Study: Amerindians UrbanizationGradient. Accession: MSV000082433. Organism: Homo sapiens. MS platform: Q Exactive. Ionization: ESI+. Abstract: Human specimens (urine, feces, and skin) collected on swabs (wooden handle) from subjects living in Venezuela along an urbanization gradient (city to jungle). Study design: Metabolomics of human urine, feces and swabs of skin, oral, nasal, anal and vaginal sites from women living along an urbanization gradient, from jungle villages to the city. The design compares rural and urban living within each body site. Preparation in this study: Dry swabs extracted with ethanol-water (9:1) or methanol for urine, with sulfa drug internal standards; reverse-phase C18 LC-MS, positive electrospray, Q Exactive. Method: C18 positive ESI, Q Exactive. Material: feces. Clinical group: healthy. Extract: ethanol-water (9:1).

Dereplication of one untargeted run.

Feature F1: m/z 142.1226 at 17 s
55.055;12.5 [C4H7+ (C4H9NO lost)]  57.070;7.7 [C4H9+ (C4H7NO lost)]
67.055;6.4 [C5H7+ (C3H9NO lost)]  69.034;3.7 [C4H5O+ (C4H11N lost)]
69.070;16.5 [C5H9+ (C3H7NO lost)]  71.050;6.5 [C4H7O+ (C4H9N lost)]
71.086;35.7 [C5H11+ (C3H5NO lost)]  72.081;3.0 [C4H10N+ (C4H6O lost)]
79.055;4.6 [C6H7+ (C2H9NO lost)]  81.070;13.2 [C6H9+ (C2H7NO lost)]
83.086;13.0 [C6H11+ (C2H5NO lost)]  85.065;5.0 [C5H9O+ (C3H7N lost)]
95.086;12.2 [C7H11+ (CH5NO lost)]  96.081;7.7 [C6H10N+ (C2H6O lost)]
97.065;15.4 [C6H9O+ (C2H7N lost)]  97.101;10.9 [C7H13+ (CH3NO lost)]
98.072;10.2  107.086;3.8 [C8H11+ (H2O + NH3 lost)]
109.029;3.6  114.091;23.5 [C6H12NO+ (C2H4 lost)]
125.096;3.9 [C8H13O+ (NH3 lost)]  142.123;100.0 [C8H16NO+ precursor]
Annotation?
Composition C8H16NO+; not identified further.

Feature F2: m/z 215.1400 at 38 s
55.055;4.8 [C4H7+ (C6H12N2O3 lost)]  67.055;3.1
70.065;11.3 [C4H8N+ (C6H11NO3 lost)]  72.081;48.2 [C4H10N+ (C6H9NO3 lost)]
81.070;6.5 [C6H9+ (C4H10N2O3 lost)]  84.960;6.5
86.097;6.0 [C5H12N+ (C5H7NO3 lost)]  95.049;3.0
95.086;14.9 [C7H11+ (C3H8N2O3 lost)]  116.071;100.0 [C5H10NO2+ (C5H9NO lost)]
121.065;5.6 [C8H9O+ (C2H10N2O2 lost)]  133.101;3.3
141.102;6.8 [C7H13N2O+ (C3H6O2 lost)]  157.026;5.1
169.134;10.0 [C9H17N2O+ (CH2O2 lost)]  172.951;4.1
176.938;6.5  197.130;3.2
198.112;12.0 [C10H16NO3+ (NH3 lost)]  215.140;10.8 [C10H19N2O3+ precursor]
Which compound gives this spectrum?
Likely formula C10H18N2O3 ([M+H]+, ion C10H19N2O3+).

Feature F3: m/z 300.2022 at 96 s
57.070;5.0 [C4H9+]  69.070;4.4 [C5H9+]
71.086;4.0 [C5H11+]  77.986;3.0
81.070;10.1 [C6H9+]  83.086;3.6
85.065;3.1  86.097;12.8
89.060;100.0 [C4H9O2+]  95.086;5.5 [C7H11+]
97.101;5.0 [C7H13+]  116.071;38.8
133.086;58.3 [C6H13O3+ (C6H17NO4 lost)]  141.127;3.5
157.134;15.5  177.113;19.0
232.928;4.3  236.921;4.1
237.236;3.3  250.939;3.5
254.932;3.9  283.175;34.5 [C12H27O7+ (NH3 lost)]
Identity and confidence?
Composition C12H30NO7+; not identified further.

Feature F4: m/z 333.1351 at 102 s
85.065;6.3 [C5H9O+]  137.060;100.0 [C8H9O2+ (C10H12O4 lost)]
167.070;97.8 [C9H11O3+ (C9H10O3 lost)]  173.128;22.3
Identity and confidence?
Composition C18H21O6+; not identified further.

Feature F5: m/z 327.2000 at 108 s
70.066;3.7  72.081;4.0
86.097;3.5  89.060;100.0 [C4H9O2+ (piece *CCOCCO)]
116.070;15.1  133.086;51.9 [C6H13O3+ (piece *CCOCCOCCO)]
177.112;10.5 [C8H17O4+ (piece *CCOCCOCCOCCO)]  185.164;4.7
210.114;4.1
Best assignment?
[M+H]+ of C14H30O8: heptaethylene glycol, OCCOCCOCCOCCOCCOCCOCCO.
Ranked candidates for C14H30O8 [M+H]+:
0.96 heptaethylene glycol, OCCOCCOCCOCCOCCOCCOCCO
0.04 something else

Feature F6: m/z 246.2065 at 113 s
67.055;2.0 [C5H7+ (C8H21NO3 lost)]  70.065;1.7
81.070;5.9 [C6H9+ (C7H19NO3 lost)]  86.097;12.6
88.076;9.1  95.049;4.7 [C6H7O+ (C7H21NO2 lost)]
95.085;1.8 [C7H11+ (C6H17NO3 lost)]  97.102;2.1 [C7H13+ (C6H15NO3 lost)]
99.044;8.7 [C5H7O2+ (C8H21NO lost)]  101.060;1.6 [C5H9O2+ (C8H19NO lost)]
102.092;1.7  106.087;2.0
109.065;1.7 [C7H9O+ (C6H19NO2 lost)]  123.080;1.6 [C8H11O+ (C5H17NO2 lost)]
124.087;6.4  135.081;2.1 [C9H11O+ (C4H17NO2 lost)]
153.091;5.1  169.123;4.8 [C10H17O2+ (C3H11NO lost)]
183.102;2.1  211.133;5.9
228.196;27.8 [C13H26NO2+ (H2O lost)]  246.206;100.0 [C13H28NO3+ precursor]
Annotation?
Composition C13H28NO3+; not identified further.

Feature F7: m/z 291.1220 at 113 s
84.081;2.6  89.060;3.6 [C4H9O2+]
105.070;3.3  107.049;24.8 [C7H7O+ (C9H12O4 lost)]
119.049;2.9  125.059;4.9 [C7H9O2+ (C9H10O3 lost)]
133.065;84.6 [C9H9O+ (C7H10O4 lost)]  137.060;19.1 [C8H9O2+ (C8H10O3 lost)]
153.055;72.4 [C8H9O3+ (C8H10O2 lost)]  171.080;4.8 [C12H11O+ (C4H8O4 lost)]
179.070;4.7 [C10H11O3+ (C6H8O2 lost)]  185.095;3.2
189.092;2.7  213.091;11.8 [C14H13O2+ (C2H6O3 lost)]
231.101;24.1 [C14H15O3+ (C2H4O2 lost)]  232.927;3.7
241.085;2.6  273.112;3.4 [C16H17O4+ (H2O lost)]
291.122;100.0 [C16H19O5+ precursor]
What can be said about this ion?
Likely formula C16H18O5 ([M+H]+, ion C16H19O5+).

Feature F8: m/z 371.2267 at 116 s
89.060;100.0 [C4H9O2+ (piece *CCOCCO)]  95.086;4.7 [C7H11+]
109.101;4.1 [C8H13+]  133.086;57.5 [C6H13O3+ (piece *CCOCCOCCO)]
135.117;4.0 [C10H15+]  177.112;15.5 [C8H17O4+ (piece *CCOCCOCCOCCO)]
Best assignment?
[M+H]+ of C16H34O9: Octaethylene glycol, OCCOCCOCCOCCOCCOCCOCCOCCO.
Ranked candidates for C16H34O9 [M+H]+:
0.91 Octaethylene glycol, OCCOCCOCCOCCOCCOCCOCCOCCO
0.09 something else

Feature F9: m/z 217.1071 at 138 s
55.055;16.8 [C4H7+ (C6H10O5 lost)]  79.054;5.4 [C6H7+ (C4H10O5 lost)]
83.049;15.2 [C5H7O+ (C5H10O4 lost)]  83.086;8.3 [C6H11+ (C4H6O5 lost)]
89.060;16.1 [C4H9O2+ (C6H8O3 lost)]  97.101;12.8 [C7H13+ (C3H4O5 lost)]
101.060;17.2 [C5H9O2+ (C5H8O3 lost)]  107.086;5.0 [C8H11+ (C2H6O5 lost)]
111.044;57.0 [C6H7O2+ (C4H10O3 lost)]  125.096;8.3 [C8H13O+ (C2H4O4 lost)]
127.075;4.6 [C7H11O2+ (C3H6O3 lost)]  129.055;22.4 [C6H9O3+ (C4H8O2 lost)]
155.070;100.0 [C8H11O3+ (C2H6O2 lost)]  173.081;83.6 [C8H13O4+ (C2H4O lost)]
194.943;4.5  199.096;8.9 [C10H15O4+ (H2O lost)]
217.107;79.4 [C10H17O5+ precursor]
What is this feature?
Composition C10H17O5+; not identified further.

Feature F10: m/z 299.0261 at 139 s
65.039;7.9 [C5H5+]  93.034;13.2 [C6H5O+]
108.045;4.5 [C6H6NO+ (C4H5N3O2S2 lost)]  116.028;19.0 [C3H6N3S+ (C7H5NO3S lost)]
120.044;21.1 [C7H6NO+ (C3H5N3O2S2 lost)]  136.039;26.0 [C7H6NO2+ (C3H5N3OS2 lost)]
138.055;9.4 [C7H8NO2+ (C3H3N3OS2 lost)]  148.051;24.9 [C7H6N3O+ (C3H5NO2S2 lost)]
184.006;100.0 [C7H6NO3S+ (C3H5N3S lost)]  258.082;5.9
267.088;4.0  299.026;47.6 [C10H11N4O3S2+ precursor]
What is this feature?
Likely formula C10H10N4O3S2 ([M+H]+, ion C10H11N4O3S2+). Class: Benzene and substituted derivatives.
Ranked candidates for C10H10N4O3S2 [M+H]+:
0.22 Cc1nnc(NS(=O)(=O)c2ccc(NC=O)cc2)s1 (in silico)
0.78 something else

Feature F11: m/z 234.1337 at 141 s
84.960;8.4  89.060;7.0 [C4H9O2+ (C6H11NO3 lost)]
111.044;18.7 [C6H7O2+ (C4H13NO3 lost)]  130.065;16.1
155.070;27.6 [C8H11O3+ (C2H9NO2 lost)]  156.081;13.2
173.081;45.5 [C8H13O4+ (C2H7NO lost)]  174.092;3.2
199.096;6.5 [C10H15O4+ (H2O + NH3 lost)]  210.951;11.8
217.107;100.0 [C10H17O5+ (NH3 lost)]  228.962;6.9
Annotation?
Composition C10H20NO5+; not identified further.

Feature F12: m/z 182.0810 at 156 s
72.937;4.1  95.049;3.9
113.964;38.9  123.044;3.6
131.974;17.3  136.076;91.3 [C8H10NO+ (CH2O2 lost)]
140.069;4.4  141.959;5.9
159.969;9.6  164.071;100.0 [C9H10NO2+ (H2O lost)]
Annotation?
Likely formula C9H11NO3 ([M+H]+, ion C9H12NO3+).
